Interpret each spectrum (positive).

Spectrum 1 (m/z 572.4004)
103.076 = 10 = C5H11O2+
131.071 = 65 = C6H11O3+
189.112 = 12 = C9H17O4+
247.155 = 9 = C12H23O5+
305.202 = 10
357.276 = 13
505.334 = 11 = C26H49O9+ (CH9NO2 lost)
555.374 = 58 = C27H55O11+ (NH3 lost)
556.377 = 15
572.403 = 100
-> C27H58NO11+; most likely C27H54O11 as [M+NH4]+. No structure assigned. Eluted at 348 s.

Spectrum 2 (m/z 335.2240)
129.068 = 15
133.064 = 12 = C9H9O+
145.100 = 21 = C11H13+ (C9H18O4 lost)
171.118 = 22 = C13H15+ (C7H16O4 lost)
271.204 = 11 = C19H27O+ (CH2O2 + H2O lost)
299.202 = 32 = C20H27O2+ (2 H2O lost)
317.213 = 100 = C20H29O3+ (H2O lost)
318.217 = 20
333.221 = 12
335.227 = 23
-> Ion formula C20H31O4+; adduct and structure open. Eluted at 356 s.
Possible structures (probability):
  bicyclo-PGE2, CCCCC1C(=O)CCC2C(CC=CCCCC(=O)O)C(=O)CC12 as [M+H]+ (0.25)
  15-keto Prostaglandin E1, CCCCCC(=O)C=CC1C(O)CC(=O)C1CCCCCCC(=O)O as [M+H-H2O]+ (0.04)
  none of these (0.71)

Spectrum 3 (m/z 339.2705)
159.118 = 6 = C12H15+ (C12H20O lost)
199.155 = 6
201.165 = 8 = C15H21+ (C9H14O lost)
211.147 = 6 = C16H19+ (C8H16O lost)
213.166 = 7
227.182 = 5
241.195 = 8 = C18H25+ (C6H10O lost)
321.258 = 48 = C24H33+ (H2O lost)
322.266 = 5
339.270 = 100 = precursor
-> Best ion formula, uncertain: C24H35O+. Eluted at 410 s.

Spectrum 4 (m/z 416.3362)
85.028 = 11 = C4H5O2+
111.116 = 12 = C8H15+
119.086 = 21 = C9H11+
145.104 = 13
161.136 = 10
255.215 = 11
381.239 = 10
397.310 = 12
414.328 = 14
416.339 = 100 = precursor
-> Level 3: CAR 16:0;O | C23H45NO5 | [M+H]+. Eluted at 424 s.

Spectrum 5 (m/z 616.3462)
188.094 = 7
207.007 = 8
243.029 = 13 = C13H7O5+
286.071 = 45
287.076 = 7
313.274 = 21 = C19H37O3+
314.281 = 4
532.307 = 10
598.336 = 5 = C27H53NO11P+ (H2O lost)
616.346 = 100 = precursor
-> C27H55NO12P+; most likely C27H54NO12P as [M+H]+. No structure assigned. Class: Glycerophospholipids. Eluted at 442 s.
Possible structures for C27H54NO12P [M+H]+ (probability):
  CCCCCCCCCCCCCCCC(=O)OCC(O)COP(=O)(O)OCCNCC1(O)OCC(O)C(O)C1O (0.06)
  CCCCCCCCCCCCCCCC(=O)OCC(O)COC1OC(COP(=O)(O)OCCN)C(O)C(O)C1O (in silico) (0.06)
  none of these (0.88)

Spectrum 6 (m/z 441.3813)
116.069 = 6
130.099 = 3
158.093 = 9 = C6H12N3O2+
175.121 = 12
267.290 = 3
381.350 = 3 = C23H45N2O2+ (CH4N2O lost)
382.330 = 7 = C23H44NO3+ (CH5N3 lost)
424.358 = 6
439.300 = 5
441.382 = 100 = precursor
-> C24H48N4O3, [M+H]+: C(CCCCCCCCCCCC)CCCCC(=O)NC(CCCN=C(N)N)C(=O)O or an isomer (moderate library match). Chain, branch and double-bond positions are not determined. Eluted at 488 s.

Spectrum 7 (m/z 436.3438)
145.101 = 21 = C11H13+
201.166 = 11 = C15H21+
266.288 = 12
309.258 = 36 = C23H33+ (C3H13NO4 lost)
337.252 = 15 = C24H33O+ (C2H13NO3 lost)
355.265 = 35 = C24H35O2+ (C2H11NO2 lost)
373.275 = 37 = C24H37O3+ (C2H9NO lost)
383.299 = 14
419.318 = 100 = C26H43O4+ (NH3 lost)
420.319 = 18
-> C26H46NO4+; most likely C26H42O4 as [M+NH4]+. No structure assigned. Class: Steroids and steroid derivatives. Eluted at 491 s.
Possible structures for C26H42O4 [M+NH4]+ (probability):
  CCOC(=O)CCC(C)C1CCC2C3CCC4CC(O)CCC4(C)C3CC(=O)C12C (in silico) (0.10)
  none of these (0.90)

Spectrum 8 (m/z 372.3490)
88.075 = 6 = C4H10NO+
280.300 = 3 = C19H38N+ (C3H8O3 lost)
292.305 = 2
298.311 = 3 = C19H40NO+ (C3H6O2 lost)
310.313 = 22 = C20H40NO+ (C2H6O2 lost)
311.313 = 3
328.323 = 36 = C20H42NO2+ (C2H4O lost)
329.327 = 5
354.337 = 3 = C22H44NO2+ (H2O lost)
372.350 = 100 = precursor
-> Ion formula C22H46NO3+; adduct and structure open. Eluted at 501 s.

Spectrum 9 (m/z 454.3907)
85.027 = 11 = C4H5O2+
86.032 = 1
121.102 = 1 = C9H13+
144.103 = 2 = C7H14NO2+
283.192 = 1 = C16H27O4+ (C11H25N lost)
311.221 = 1 = C18H31O4+ (C9H21N lost)
395.313 = 2 = C24H43O4+ (C3H9N lost)
454.390 = 100 = precursor
-> Lipid: CAR 20:1 (C27H51NO4, [M+H]+). Double-bond position and branching are not determined. Eluted at 545 s.

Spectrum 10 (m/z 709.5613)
121.099 = 7
165.165 = 8 = C12H21+
179.182 = 7
245.228 = 50 = C18H29+
263.239 = 100 = C18H31O+
264.240 = 26
337.276 = 50 = C21H37O3+
338.277 = 10
355.286 = 48 = C21H39O4+
356.290 = 8
-> Ion formula C42H77O8+; adduct and structure open. Eluted at 555 s.

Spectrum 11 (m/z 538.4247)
86.095 = 2
104.107 = 33 = C5H14NO+
125.000 = 5 = C2H6O4P+
166.065 = 3
184.075 = 21
185.080 = 2
363.265 = 5 = C19H40O4P+ (C9H21NO2 lost)
376.279 = 6
536.408 = 8
538.424 = 100 = precursor
-> C28H61NO6P+; most likely C28H60NO6P as [M+H]+. No structure assigned. Class: Glycerophospholipids. Eluted at 584 s.

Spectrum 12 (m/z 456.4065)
85.027 = 21 = C4H5O2+
144.103 = 2 = C7H14NO2+
165.091 = 1
295.302 = 1 = C20H39O+ (C7H15NO3 lost)
313.315 = 1
397.332 = 5 = C24H45O4+ (C3H9N lost)
398.337 = 1
441.337 = 1
456.407 = 100 = precursor
-> acylcarnitine; CAR 20:0; C27H53NO4; [M+H]+. The spectrum gives chain length, not branching or attachment site. Eluted at 589 s.

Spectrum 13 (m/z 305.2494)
81.068 = 11 = C6H9+
93.070 = 18 = C7H9+
133.100 = 8 = C10H13+ (C10H20O2 lost)
147.122 = 9
191.181 = 7 = C14H23+ (C6H10O2 lost)
207.142 = 13
221.155 = 9 = C14H21O2+ (C6H12 lost)
287.237 = 16 = C20H31O+ (H2O lost)
303.237 = 10
305.251 = 100 = precursor
-> Ion formula C20H33O2+; adduct and structure open. Eluted at 589 s.

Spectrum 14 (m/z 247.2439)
95.082 = 6
107.084 = 5 = C8H11+ (C10H20 lost)
121.101 = 26 = C9H13+ (C9H18 lost)
135.117 = 18 = C10H15+ (C8H16 lost)
136.122 = 5
149.132 = 5 = C11H17+ (C7H14 lost)
151.149 = 5 = C11H19+ (C7H12 lost)
163.147 = 8 = C12H19+ (C6H12 lost)
191.180 = 7 = C14H23+ (C4H8 lost)
247.244 = 100 = precursor
-> Ion formula C18H31+; adduct and structure open. Possibly formed in the source. Eluted at 594 s.

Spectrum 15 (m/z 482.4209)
85.028 = 20 = C4H5O2+
97.100 = 1
144.104 = 3
163.146 = 1
321.316 = 1 = C22H41O+ (C7H15NO3 lost)
341.303 = 1 = C21H41O3+ (C8H15NO lost)
383.339 = 1
423.344 = 2 = C26H47O4+ (C3H9N lost)
445.335 = 1
482.422 = 100 = precursor
-> CAR 22:1, C29H55NO4, [M+H]+; acylcarnitine by its class-specific fragments. Eluted at 599 s.

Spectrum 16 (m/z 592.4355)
104.107 = 9 = C5H14NO+
125.001 = 6 = C2H6O4P+
184.075 = 52
409.370 = 5 = C26H49O3+ (C5H14NO4P lost)
410.368 = 5
589.458 = 5
589.531 = 6
590.476 = 5
590.528 = 7
592.437 = 100 = precursor
-> Level 3: LPC 23:1 | C31H62NO7P | [M+H]+. Double-bond position and branching are not determined. Eluted at 603 s.

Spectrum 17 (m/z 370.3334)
86.095 = 61 = C5H12N+
109.102 = 3 = C8H13+
132.102 = 100 = C6H14NO2+
163.150 = 4
279.262 = 4
324.329 = 4 = C21H42NO+ (CH2O2 lost)
335.294 = 2
352.321 = 6
356.279 = 2
370.335 = 37 = precursor
-> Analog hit: FA 14:1 amide of leucine | [M+H]+ | delta +30.0470 | +C2H6. Likely C22H43NO3, observed as [M+H]+. The scaffold is a hypothesis. Eluted at 619 s.

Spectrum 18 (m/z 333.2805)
81.068 = 6
83.083 = 6
105.069 = 8 = C8H9+
121.101 = 24 = C9H13+
135.118 = 13 = C10H15+ (C12H22O2 lost)
151.145 = 5
191.181 = 7 = C14H23+ (C8H14O2 lost)
249.185 = 11 = C16H25O2+ (C6H12 lost)
315.268 = 7 = C22H35O+ (H2O lost)
333.280 = 100 = precursor
-> C22H37O2+; most likely C22H36O2 as [M+H]+. No structure assigned. Eluted at 631 s.

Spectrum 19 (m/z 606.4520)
104.106 = 15 = C5H14NO+
125.000 = 5 = C2H6O4P+
184.075 = 56 = C12H10NO+
185.079 = 5
423.386 = 3
544.348 = 3
588.440 = 3 = C32H63NO6P+ (H2O lost)
603.420 = 13
604.420 = 4
606.451 = 100 = precursor
-> Fragments are those of a lysophosphatidylcholine. Mass fits LPC 24:1, C32H64NO7P, as [M+H]+. Eluted at 633 s.

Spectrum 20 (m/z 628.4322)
86.095 = 5 = C5H12N+
104.107 = 24 = C5H14NO+
146.984 = 5 = C4H4O4P+
184.079 = 3
423.385 = 4 = C27H51O3+
569.359 = 54 = C29H55NaO7P+ (C3H9N lost)
570.363 = 21
571.363 = 5
625.446 = 3
628.432 = 100 = precursor
-> Lipid LPC 24:1 (C32H64NO7P, [M+Na]+); chains and positions are not fixed. Eluted at 635 s.

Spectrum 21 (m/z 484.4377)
85.027 = 12 = C4H5O2+
144.105 = 1
341.311 = 1
425.362 = 3 = C26H49O4+ (C3H9N lost)
426.371 = 1
481.351 = 1
482.275 = 1
482.360 = 2
482.425 = 2
484.438 = 100 = precursor
-> Ion formula C29H58NO4+; adduct and structure open. Class: Fatty Acyls. Eluted at 641 s.

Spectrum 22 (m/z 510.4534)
85.027 = 11 = C4H5O2+
97.101 = 1 = C7H13+
137.134 = 1 = C10H17+
144.102 = 2 = C7H14NO2+
255.159 = 1 = C14H23O4+
311.227 = 1
350.348 = 1
451.379 = 1 = C28H51O4+ (C3H9N lost)
510.454 = 100 = precursor
-> acylcarnitine; CAR 24:1; C31H59NO4; [M+H]+. The chain is known only by its carbons and double bonds. Eluted at 648 s.

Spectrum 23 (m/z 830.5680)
146.983 = 31
184.074 = 34
647.506 = 31
648.500 = 10
649.509 = 12
771.492 = 24 = C43H73NaO8P+ (C3H9N lost)
772.495 = 11
773.501 = 10
828.551 = 17
830.566 = 100 = precursor
-> Ion formula C46H82NNaO8P+; adduct and structure open. Class: Glycerophospholipids. Eluted at 648 s.

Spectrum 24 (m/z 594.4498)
104.107 = 22 = C5H14NO+
124.999 = 5 = C2H6O4P+
184.075 = 48
185.077 = 3
411.386 = 3
576.438 = 3
591.306 = 2
591.451 = 4
592.472 = 80
594.451 = 100 = precursor
-> [M+H]+ of LPC 23:0, C31H64NO7P (rule-based lipid annotation). The spectrum gives chain length, not branching or attachment site. Eluted at 657 s.

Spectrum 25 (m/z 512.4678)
85.027 = 11 = C4H5O2+
95.083 = 1
142.938 = 6
144.101 = 1 = C7H14NO2+
229.168 = 1
453.400 = 3
454.402 = 1
510.394 = 1
510.488 = 2
512.469 = 100 = precursor
-> Lipid: CAR 24:0 (C31H61NO4, [M+H]+). Branching and the place of the chain on the backbone are not determined. Eluted at 699 s.

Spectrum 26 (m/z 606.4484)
184.075 = 60 = C12H10NO+
257.212 = 100 = C15H29O3+
258.217 = 19
350.246 = 29 = C17H37NO4P+
465.439 = 38
489.392 = 15 = C31H53O4+ (CH12NO3P lost)
585.483 = 13
603.412 = 14
603.505 = 17
606.454 = 49 = precursor
-> lysophosphatidylcholine; LPC 24:1; C32H64NO7P; [M+H]+. Eluted at 711 s.

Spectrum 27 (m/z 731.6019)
86.098 = 3
124.999 = 6
184.076 = 100 = C12H10NO+
185.079 = 6
686.438 = 5
687.444 = 7
688.458 = 3
728.522 = 8
729.523 = 7
731.604 = 14 = precursor
-> Ion formula C41H84N2O6P+; adduct and structure open. Class: Sphingolipids. Eluted at 727 s.

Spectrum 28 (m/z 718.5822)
124.999 = 5
184.075 = 100 = C12H10NO+
264.272 = 7
282.281 = 8 = C18H36NO+
300.291 = 8 = C18H38NO2+
538.519 = 23 = C34H68NO3+ (C6H12O6 lost)
539.529 = 7
556.531 = 89
557.536 = 31
718.580 = 10 = precursor
-> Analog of HexCer 36:0;O4; mass difference -44.0262, -C2H4O. That gives C40H79NO9 ([M+H]+). The scaffold is a hypothesis. Eluted at 729 s.

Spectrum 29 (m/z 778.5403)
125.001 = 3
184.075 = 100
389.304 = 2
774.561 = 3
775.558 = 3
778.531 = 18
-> [M+H]+ of PC 36:6, C44H76NO8P (rule-based lipid annotation). Eluted at 731 s.

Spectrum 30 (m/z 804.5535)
124.998 = 4
135.117 = 2
184.074 = 100 = C5H15NO4P+
185.077 = 9
186.077 = 2
747.510 = 2
801.580 = 6
802.883 = 3
804.557 = 16 = precursor
-> Level 3: PC 38:7 | C46H78NO8P | [M+H]+. Eluted at 731 s.

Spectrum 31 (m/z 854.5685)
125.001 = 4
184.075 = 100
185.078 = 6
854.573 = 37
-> [M+H]+ of PC 42:10, C50H80NO8P (rule-based lipid annotation). Sum composition; the individual chains are not resolved. Eluted at 738 s.

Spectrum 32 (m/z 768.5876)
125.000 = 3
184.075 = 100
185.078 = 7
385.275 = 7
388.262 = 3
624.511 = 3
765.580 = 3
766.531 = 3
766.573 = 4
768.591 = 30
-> Lipid PC O-36:4 (C44H82NO7P, [M+H]+); chains and positions are not fixed. Eluted at 751 s.

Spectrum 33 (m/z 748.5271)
184.074 = 100
185.078 = 11
361.276 = 70 = C23H37O3+
362.280 = 11
388.261 = 20
607.507 = 9
608.519 = 12 = C37H71NO3P+ (C6H4O4 lost)
745.549 = 13
746.577 = 43
748.531 = 45 = precursor
-> Best ion formula, uncertain: C43H75NO7P+. Class: Glycerophospholipids. Eluted at 766 s.

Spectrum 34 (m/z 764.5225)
101.070 = 10
184.075 = 100
239.242 = 6
623.443 = 4 = C36H64O6P+ (C7H11NO2 lost)
623.506 = 48 = C41H67O4+ (C2H8NO4P lost)
624.505 = 23
625.505 = 5
760.579 = 5
762.606 = 7
764.523 = 34 = precursor
-> Ion formula C43H75NO8P+; adduct and structure open. Class: Glycerophospholipids. Eluted at 771 s.

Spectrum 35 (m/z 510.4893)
236.238 = 33 = C16H30N+
252.268 = 9 = C17H34N+
264.270 = 100 = C18H34N+
265.272 = 20
282.281 = 21 = C18H36NO+
283.285 = 6
474.467 = 9 = C32H60NO+ (2 H2O lost)
492.478 = 90 = C32H62NO2+ (H2O lost)
493.482 = 13
494.485 = 6
-> Lipid: Cer 32:1;O2 (C32H63NO3, [M+H]+). Only the total of carbons and double bonds is known. Eluted at 783 s.

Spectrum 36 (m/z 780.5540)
146.984 = 4 = C4H4O4P+
184.041 = 2
184.075 = 100
185.076 = 3
719.453 = 2
777.566 = 4
778.539 = 7
780.548 = 32 = precursor
-> C44H79NO8P+; most likely C44H78NO8P as [M+H]+. No structure assigned. Class: Glycerophospholipids. Eluted at 786 s.

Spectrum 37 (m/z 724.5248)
119.086 = 10 = C9H11+
129.056 = 9 = C6H9O3+
266.290 = 8
361.275 = 57 = C23H37O3+
362.282 = 22
364.261 = 31
484.282 = 14 = C25H43NO6P+
583.507 = 33 = C39H67O3+ (C2H8NO4P lost)
584.511 = 16
724.529 = 100 = precursor
-> C41H75NO7P+; most likely C41H74NO7P as [M+H]+. No structure assigned. Class: Glycerophospholipids. Eluted at 826 s.

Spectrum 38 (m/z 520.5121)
252.266 = 4 = C17H34N+
256.258 = 6
264.269 = 82 = C18H34N+
265.277 = 20
265.313 = 3
282.280 = 28 = C18H36NO+
490.503 = 4
502.460 = 3
502.496 = 7 = C34H64NO+ (H2O lost)
520.510 = 100 = precursor
-> Ion formula C34H66NO2+; adduct and structure open. Class: Sphingolipids. Eluted at 831 s.

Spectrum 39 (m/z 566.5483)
241.190 = 3
252.269 = 3 = C17H34N+
270.282 = 7
282.280 = 28 = C18H36NO+
283.286 = 3
300.291 = 39 = C18H38NO2+
301.293 = 5
310.313 = 3 = C20H40NO+
311.319 = 4
566.551 = 100 = precursor
-> Ion formula C36H72NO3+; adduct and structure open. Eluted at 871 s.

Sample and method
Sample origin: Mus musculus
Mass spectrometer: maXis
Preparation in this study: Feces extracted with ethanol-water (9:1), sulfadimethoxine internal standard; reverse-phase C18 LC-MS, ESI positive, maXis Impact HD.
Health: obese no IgA
Strain: C57Bl/6
Extract: ethanol-water (9:1)
Time: 11 months
Genotype: Iga knockout
Treatment: high-fat diet
Method: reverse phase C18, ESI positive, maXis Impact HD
Antibiotics: none
Material: feces
Data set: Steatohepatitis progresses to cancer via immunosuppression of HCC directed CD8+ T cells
